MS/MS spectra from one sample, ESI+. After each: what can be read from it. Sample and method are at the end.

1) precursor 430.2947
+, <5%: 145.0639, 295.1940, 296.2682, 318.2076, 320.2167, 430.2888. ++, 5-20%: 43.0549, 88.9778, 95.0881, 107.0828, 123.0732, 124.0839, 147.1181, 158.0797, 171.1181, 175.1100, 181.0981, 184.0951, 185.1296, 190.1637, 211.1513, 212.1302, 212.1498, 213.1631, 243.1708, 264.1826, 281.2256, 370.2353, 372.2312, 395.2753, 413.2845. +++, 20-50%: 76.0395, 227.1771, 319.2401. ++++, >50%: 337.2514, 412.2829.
The ion is C26H40NO4+. Confidence 1.00.

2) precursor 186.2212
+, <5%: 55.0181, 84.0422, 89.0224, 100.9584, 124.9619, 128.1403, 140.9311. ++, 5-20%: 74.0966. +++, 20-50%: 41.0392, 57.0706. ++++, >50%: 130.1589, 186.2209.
The ion is C12H28N+. Confidence 1.00.

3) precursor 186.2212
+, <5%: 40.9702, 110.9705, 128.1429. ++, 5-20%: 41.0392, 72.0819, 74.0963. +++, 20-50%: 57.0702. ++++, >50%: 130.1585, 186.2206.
The ion is C12H28N+. Confidence 1.00.

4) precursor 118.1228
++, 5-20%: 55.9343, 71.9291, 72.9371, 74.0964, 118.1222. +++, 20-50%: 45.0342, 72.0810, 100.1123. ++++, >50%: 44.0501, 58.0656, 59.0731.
The ion is C6H16NO+. Class: Organonitrogen compounds. Confidence 1.00.

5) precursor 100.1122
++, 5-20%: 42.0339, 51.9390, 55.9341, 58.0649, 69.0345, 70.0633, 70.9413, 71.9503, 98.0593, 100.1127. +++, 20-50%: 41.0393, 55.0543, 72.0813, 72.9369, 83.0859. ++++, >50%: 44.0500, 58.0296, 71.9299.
C6H14N+; most likely C6H13N as [M+H]+. No structure assigned. Confidence 0.95.
Possible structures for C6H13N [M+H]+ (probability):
  CC1CCCCN1 13%
  Cyclohexylamine, NC1CCCCC1 6%
  2,5-dimethylpyrrolidine, CC1CCC(C)N1 3%
  something else 78%

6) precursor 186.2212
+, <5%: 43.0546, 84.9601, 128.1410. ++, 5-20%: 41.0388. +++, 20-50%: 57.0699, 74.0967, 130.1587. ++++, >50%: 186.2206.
The ion is C12H28N+. Class: Organonitrogen compounds. Confidence 1.00.

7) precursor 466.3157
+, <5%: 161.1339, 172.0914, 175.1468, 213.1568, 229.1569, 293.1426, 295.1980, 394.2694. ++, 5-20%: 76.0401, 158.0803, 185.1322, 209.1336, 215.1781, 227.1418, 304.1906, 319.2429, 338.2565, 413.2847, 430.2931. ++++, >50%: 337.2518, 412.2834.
[M+H]+ of C26H43NO6. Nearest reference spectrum glycocholic acid, OC1CC2CC(O)CCC2(C)C2CC(O)C3(C)C(C(C)CCC(=O)NCC(=O)O)CCC3C12; the fit is partial, so an isomer is as likely. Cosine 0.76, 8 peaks.

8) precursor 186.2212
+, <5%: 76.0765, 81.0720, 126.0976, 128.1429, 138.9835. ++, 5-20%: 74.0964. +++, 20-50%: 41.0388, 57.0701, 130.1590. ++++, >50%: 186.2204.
The ion is C12H28N+. Class: Organonitrogen compounds. Confidence 1.00.

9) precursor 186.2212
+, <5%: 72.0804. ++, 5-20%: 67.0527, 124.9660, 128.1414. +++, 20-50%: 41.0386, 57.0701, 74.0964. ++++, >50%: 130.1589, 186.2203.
The ion is C12H28N+. Confidence 1.00.

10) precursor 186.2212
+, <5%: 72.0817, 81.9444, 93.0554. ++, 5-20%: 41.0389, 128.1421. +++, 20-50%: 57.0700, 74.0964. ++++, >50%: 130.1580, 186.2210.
The ion is C12H28N+. Confidence 1.00.

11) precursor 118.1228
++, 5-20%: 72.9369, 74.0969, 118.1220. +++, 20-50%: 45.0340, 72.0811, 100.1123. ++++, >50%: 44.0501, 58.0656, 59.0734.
The ion is C6H16NO+. Class: Organonitrogen compounds. Confidence 1.00.

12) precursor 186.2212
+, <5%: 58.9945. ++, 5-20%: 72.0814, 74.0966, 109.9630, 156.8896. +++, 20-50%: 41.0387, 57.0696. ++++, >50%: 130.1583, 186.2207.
The ion is C12H28N+. Confidence 1.00.

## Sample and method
Organism: Homo sapiens
Acquired on: 6545 Q-TOF LC/MS
Study: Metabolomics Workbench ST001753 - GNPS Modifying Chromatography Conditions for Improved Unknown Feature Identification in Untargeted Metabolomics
